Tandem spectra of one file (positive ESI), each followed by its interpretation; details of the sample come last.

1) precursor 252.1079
84.0451:20[C4H6NO+] 97.0288:20[C5H5O2+] 102.0550:20[C4H8NO2+] 110.0602:8[C6H8NO+] 112.0392:12[C5H6NO2+] 114.0542:8[C5H8NO2+] 126.0545:26[C6H8NO2+] 127.0389:14[C6H7O3+] 138.0548:33[C7H8NO2+] 143.0583:7 156.0659:73[C7H10NO3+ (C2H8O4 lost)] 168.0656:12[C8H10NO3+ (CH8O4 lost)] 174.0762:75[C7H12NO4+ (C2H6O3 lost)] 198.0769:10[C9H12NO4+ (3 H2O lost)] 216.0867:92[C9H14NO5+ (2 H2O lost)] 217.0900:10 234.0972:100[C9H16NO6+ (H2O lost)] 235.0998:8
Result: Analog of N-Acetyl-D-Mannosamine (CC(O)=NC(C=O)C(O)C(O)C(O)CO); mass difference +30.0106, +CH2O. Formula C9H17NO7, [M+H]+. The formula is firmer than the structure. Elutes at 14 s.

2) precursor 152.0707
77.0392:5[C6H5+ (C2H5NO2 lost)] 79.0556:6 80.0501:10[C5H6N+ (C3H4O2 lost)] 81.0582:6 94.0650:8[C6H8N+ (C2H2O2 lost)] 95.0488:8[C6H7O+ (C2H3NO lost)] 96.0814:3 105.0451:16 106.0653:19[C7H8N+ (CH2O2 lost)] 107.0718:4 108.0448:2 122.0611:3 123.0674:6 124.0755:10[C7H10NO+ (CO lost)] 134.0601:100[C8H8NO+ (H2O lost)] 135.0631:9 137.0471:2 152.0708:4[C8H10NO2+ (precursor)]
Result: Ion formula C8H10NO2+; adduct and structure open. Confidence 1.00. Elutes at 16 s.

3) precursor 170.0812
77.0395:1[C6H5+ (C2H7NO3 lost)] 79.0553:2 80.0506:2 81.0581:2 94.0656:2[C6H8N+ (C2H4O3 lost)] 95.0496:2 96.0810:2[C6H10N+ (C2H2O3 lost)] 105.0449:3 106.0653:6[C7H8N+ (CH2O2 + H2O lost)] 123.0680:3 124.0757:10[C7H10NO+ (CH2O2 lost)] 134.0601:100[C8H8NO+ (2 H2O lost)] 135.0636:9 137.0476:1 152.0708:22[C8H10NO2+ (H2O lost)] 153.0741:2
Result: Level 2: pyridoxine | C8H11NO3 | [M+H]+ | Cc1ncc(CO)c(CO)c1O. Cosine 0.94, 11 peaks. Elutes at 17 s.

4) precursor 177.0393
67.0189:4 69.0345:3[C4H5O+] 71.0132:2 73.0275:2[C3H5O2+] 83.0147:5 84.9911:3 85.0295:29 87.0084:3 90.9513:2 95.0132:100[C5H3O2+ (CH6O4 lost)] 96.0171:4 97.0283:6[C5H5O2+ (CH4O4 lost)] 111.0076:47[C5H3O3+ (CH6O3 lost)] 112.0114:3 113.0240:7[C5H5O3+ (CH2O2 + H2O lost)] 129.0181:39[C5H5O4+ (CH4O2 lost)] 130.0210:2 141.0182:6[C6H5O4+ (2 H2O lost)]
Result: [M+H]+ of Ascorbic acid (C6H8O6); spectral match. O=C1OC(C(O)CO)C(O)=C1O Ambiguous: OCC(O)c1oc(O)c(O)c1O fits too. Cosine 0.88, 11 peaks. Elutes at 20 s.

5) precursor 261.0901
93.0696:7[C7H9+] 95.0880:6 97.0156:6 97.0394:37[C4H5N2O+] 98.9759:7 110.0986:11 111.0570:8 135.0814:13[C9H11O+] 136.0749:6[C8H10NO+] 150.0897:6 153.1019:74[C8H13N2O+] 154.1076:10 163.0858:19[C9H11N2O+ (CH6O3S lost)] 181.0973:11[C9H13N2O2+ (CH4O2S lost)] 200.0731:9[C9H14NO2S+ (CH3NO2 lost)] 215.0854:44[C9H15N2O2S+ (CH2O2 lost)] 243.0793:100[C10H15N2O3S+ (H2O lost)] 244.0837:6
Result: Ion C10H17N2O4S+, likely [M+H]+ of C10H16N2O4S; structure open. Confidence 0.97. Elutes at 27 s.
Structure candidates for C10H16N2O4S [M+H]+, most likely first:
  Biotin sulfoxide, O=C(O)CCCCC1C2NC(=O)NC2C[S+]1[O-]: 0.46
  not listed: 0.54

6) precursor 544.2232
109.0293:16[C6H5O2+] 127.0386:15[C6H7O3+] 145.0497:12[C6H9O4+] 184.0966:22[C9H14NO3+] 202.1076:100[C9H16NO4+] 203.1106:11 217.0714:18[C9H13O6+] 220.1185:45[C9H18NO5+] 234.0968:18[C9H16NO6+] 262.1319:9 277.0001:15 281.0701:18 310.1270:10 328.1386:51 346.1494:20[C15H24NO8+] 364.1600:52[C15H26NO9+] 365.1061:65 365.1624:13
Result: Ion C21H38NO15+, likely [M+H]+ of C21H37NO15; structure open. Confidence 0.96. Elutes at 30 s.

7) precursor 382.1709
85.0292:14[C4H5O2+] 90.0555:18[C3H8NO2+] 97.0279:13[C5H5O2+] 98.0255:12 109.0290:22[C6H5O2+] 113.0605:13[C6H9O2+] 116.0341:21[C4H6NO3+] 127.0394:25[C6H7O3+] 142.0867:19[C7H12NO2+] 145.0508:14 160.0984:16 184.0968:47[C9H14NO3+] 199.0612:18[C9H11O5+] 202.1069:100[C9H16NO4+] 203.0519:26 217.0708:22[C9H13O6+] 220.1177:90[C9H18NO5+] 234.0941:17
Result: Ion C15H28NO10+, likely [M+H]+ of C15H27NO10; structure open. Confidence 0.96. Elutes at 30 s.

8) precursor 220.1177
67.0554:7 70.0301:18 72.0450:5[C3H6NO+] 85.0653:13[C5H9O+] 90.0551:36[C3H8NO2+] 95.0494:30[C6H7O+] 96.0808:16[C6H10N+] 98.0238:48[C4H4NO2+] 103.0755:6[C5H11O2+] 113.0596:13[C6H9O2+] 116.0342:13[C4H6NO3+] 124.0757:100[C7H10NO+ (C2H8O4 lost)] 125.0788:6 142.0865:28[C7H12NO2+ (C2H6O3 lost)] 160.0973:6[C7H14NO3+ (C2H4O2 lost)] 184.0969:22[C9H14NO3+ (2 H2O lost)] 202.1070:21[C9H16NO4+ (H2O lost)] 220.1181:4[C9H18NO5+ (precursor)]
Result: C9H17NO5, [M+H]+: pantothenic acid or an isomer (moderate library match). CC(C)(CO)C(O)C(=O)NCCC(=O)O. Elutes at 37 s.

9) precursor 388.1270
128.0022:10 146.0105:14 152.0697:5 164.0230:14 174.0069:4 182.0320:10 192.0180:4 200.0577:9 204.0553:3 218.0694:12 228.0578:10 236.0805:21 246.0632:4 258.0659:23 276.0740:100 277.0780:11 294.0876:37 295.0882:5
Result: No annotation. Elutes at 49 s.

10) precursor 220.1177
65.0410:5 67.0564:8 70.0300:18 85.0647:26[C5H9O+] 90.0553:40[C3H8NO2+] 95.0492:31[C6H7O+] 96.0806:21[C6H10N+] 98.0239:43[C4H4NO2+] 103.0758:6[C5H11O2+] 113.0588:12[C6H9O2+] 116.0338:19[C4H6NO3+] 124.0758:100[C7H10NO+ (C2H8O4 lost)] 131.0696:7 142.0862:42[C7H12NO2+ (C2H6O3 lost)] 149.0124:8 156.1013:10[C8H14NO2+ (CH2O2 + H2O lost)] 184.0968:25[C9H14NO3+ (2 H2O lost)] 202.1058:24
Result: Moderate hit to pantothenic acid, CC(C)(CO)C(O)C(=O)NCCC(=O)O; C9H17NO5 as [M+H]+. The formula is firmer than the structure. Elutes at 67 s.

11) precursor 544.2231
90.0542:16[C3H8NO2+] 109.0265:14 116.0343:11[C4H6NO3+] 142.0877:10 172.0966:8[C8H14NO3+] 184.0963:35[C9H14NO3+] 198.0743:11 202.1068:100[C9H16NO4+] 203.1099:17 216.0868:14[C9H14NO5+] 217.0715:14[C9H13O6+] 220.1186:70[C9H18NO5+] 234.0979:26[C9H16NO6+] 262.1273:17 328.1388:29 329.1431:12 346.1504:24[C15H24NO8+] 364.1595:43[C15H26NO9+]
Result: Ion C21H38NO15+, likely [M+H]+ of C21H37NO15; structure open. Confidence 0.96. Elutes at 108 s.

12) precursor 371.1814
92.0479:3 96.0816:3 106.0648:29[C7H8N+] 107.0699:2 123.0680:6 124.0751:28[C7H10NO+] 134.0607:20[C8H8NO+] 135.0621:4 136.0741:2 152.0708:100[C8H10NO2+] 153.0728:9 170.0811:8[C8H12NO3+] 202.1068:9[C9H16NO4+] 220.1176:5[C9H18NO5+] 223.1082:5[C11H15N2O3+] 240.9461:2 353.1735:5 371.1812:11[C17H27N2O7+ (precursor)]
Result: Best ion formula, uncertain: C17H27N2O7+. Confidence 0.70. Elutes at 137 s.
Structure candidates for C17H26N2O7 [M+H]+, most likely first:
  Cc1ncc(COC(=O)CCNC(=O)C(O)C(C)(C)CO)c(CO)c1O (in silico): 0.14
  Cc1ncc(CO)c(COC(=O)CCNC(=O)C(O)C(C)(C)CO)c1O (in silico): 0.03
  not listed: 0.83

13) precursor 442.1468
120.0448:17[C7H6NO+] 176.0568:25[C7H6N5O+ (piece *Cc1cnc2[nH]c(N)nc(=O)c2n1)] 177.0591:3 295.0941:100[C14H11N6O2+ (piece *C(=O)c1ccc(NCc2cnc3[nH]c(N)nc(=O)c3n2)cc1)] 296.0966:17 297.0991:1 313.1048:11[C14H13N6O3+] 314.1110:1
Result: [M+H]+ of folic acid (C19H19N7O6); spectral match. Nc1nc(=O)c2nc(CNc3ccc(C(=O)NC(CCC(=O)O)C(=O)O)cc3)cnc2[nH]1. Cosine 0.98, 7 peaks. Elutes at 180 s.

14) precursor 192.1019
97.0096:4 106.0657:13[C7H8N+ (C4H6O2 lost)] 107.0481:11 107.0717:15 108.0810:26[C7H10N+ (C4H4O2 lost)] 113.9645:4 134.0592:18[C8H8NO+ (C3H6O lost)] 135.0437:14[C8H7O2+ (C3H7N lost)] 149.0831:26[C9H11NO+•] 150.0906:56[C9H12NO+ (C2H2O lost)] 151.0996:4 169.0413:6 181.0730:4 192.1013:100[C11H14NO2+ (precursor)]
Result: Ion formula C11H14NO2+; adduct and structure open. Confidence 1.00. Elutes at 187 s.

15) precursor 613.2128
71.0499:2[C4H7O+] 85.0286:4[C4H5O2+] 127.0389:12[C6H7O3+] 129.0543:4[C6H9O3+] 137.0595:100[C8H9O2+] 138.0627:11 139.0378:2 151.0755:2[C9H11O2+] 179.0699:58[C10H11O3+] 180.0736:6 191.0713:2[C11H11O3+] 219.0637:4 287.0914:9[C16H15O5+] 305.1018:38[C16H17O6+] 306.1059:7 329.0999:2 347.1129:3[C18H19O7+] 397.1282:4
Result: Neutral formula C28H36O15 ([M+H]+); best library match Neohesperidin dihydrochalcone, SMILES COc1ccc(CCC(=O)c2c(O)cc(OC3OC(CO)C(O)C(O)C3OC3OC(C)C(O)C(O)C3O)cc2O)cc1O. No standard was run, so an isomer is possible. Elutes at 247 s.

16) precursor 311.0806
92.0497:22[C6H6N+] 108.0443:39[C6H6NO+] 109.0477:3 110.0600:3 125.0581:3 127.0503:4 141.0529:4 154.0611:11[C6H8N3O2+] 155.0683:7 156.0113:39[C6H6NO2S+] 156.0766:100[C6H10N3O2+] 157.0142:2 157.0793:6 173.0582:7 218.0226:7[C6H8N3O4S+ (C6H7N lost)] 230.0789:4 245.1026:10[C12H13N4O2+ (H2O2S lost)] 311.0806:15[C12H15N4O4S+ (precursor)]
Result: Ion formula C12H15N4O4S+; adduct and structure open. Confidence 1.00. Elutes at 249 s.

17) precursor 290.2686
74.0611:2 88.0761:21[C4H10NO+] 118.0862:5[C5H12NO2+] 122.0783:2 210.2217:2 228.2317:3 242.2477:100[C15H32NO+ (CH4O2 lost)] 243.2496:16 246.2391:2 272.2577:3 290.2690:39[C16H36NO3+ (precursor)]
Result: Ion C16H36NO3+, likely [M+H]+ of C16H35NO3; structure open. Confidence 0.81. Elutes at 330 s.
Structure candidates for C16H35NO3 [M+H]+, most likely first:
  N,N-bis(2-hydroxyethyl)dodecan-1-amine oxide, CCCCCCCCCCCC[N+]([O-])(CCO)CCO: 0.46
  not listed: 0.54

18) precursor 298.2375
81.0701:7[C6H9+] 93.0697:10[C7H9+] 95.0860:95[C7H11+] 96.0898:9 107.0858:16[C8H11+] 109.1015:21[C8H13+] 112.0763:15[C6H10NO+] 121.1015:6[C9H13+] 130.0857:7[C6H12NO2+] 149.1315:26 151.1481:21[C11H19+] 168.1744:74[C11H22N+] 169.1780:11 250.2198:7 262.2161:32[C17H28NO+ (2 H2O lost)] 280.2269:39[C17H30NO2+ (H2O lost)] 281.2296:7 298.2374:100[C17H32NO3+ (precursor)]
Result: Ion C17H32NO3+, likely [M+H]+ of C17H31NO3; structure open. Confidence 0.78. Elutes at 346 s.

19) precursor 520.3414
86.0968:5[C5H12N+] 98.9869:2 104.1076:28[C5H14NO+] 124.9998:8[C2H6O4P+] 184.0735:100[C5H15NO4P+] 185.0769:8 258.1095:3 337.2801:2 502.3256:5 520.3441:16[C26H51NO7P+ (precursor)]
Result: Lipid: LPC 18:2 (C26H50NO7P, [M+H]+). Double-bond position and branching are not determined. Elutes at 390 s.

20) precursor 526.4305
89.0604:45 133.0867:100 177.1125:35 178.1133:9 283.1744:9[C12H27O7+] 327.1988:47 328.2086:9
Result: Ion C27H60NO8+, likely [M+NH4]+ of C27H56O8; structure open. Likely class: Organooxygen compounds. Confidence 0.97. Elutes at 468 s.
Structure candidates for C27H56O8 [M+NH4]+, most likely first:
  CCCCCCCCCCCCCOCCOCCOCCOCCOCCOCCOCCO: 0.19
  CCCCCCCCCCCC(C)OCCOCCOCCOCCOCCOCCOCCO (in silico): 0.10
  not listed: 0.71

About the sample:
Source given for the study: food metagenome
MS platform: maXis
Study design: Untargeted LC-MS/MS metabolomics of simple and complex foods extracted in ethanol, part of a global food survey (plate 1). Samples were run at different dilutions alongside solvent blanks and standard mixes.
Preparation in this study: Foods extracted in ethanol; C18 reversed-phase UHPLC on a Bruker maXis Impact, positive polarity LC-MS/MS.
Dose: 10x dilution
Extract: ethanol
Method: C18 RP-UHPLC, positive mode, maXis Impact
Material: food
Title: FOOD Project - Plate 1
Keywords: Global FoodOmics, plate_1, simple and complex
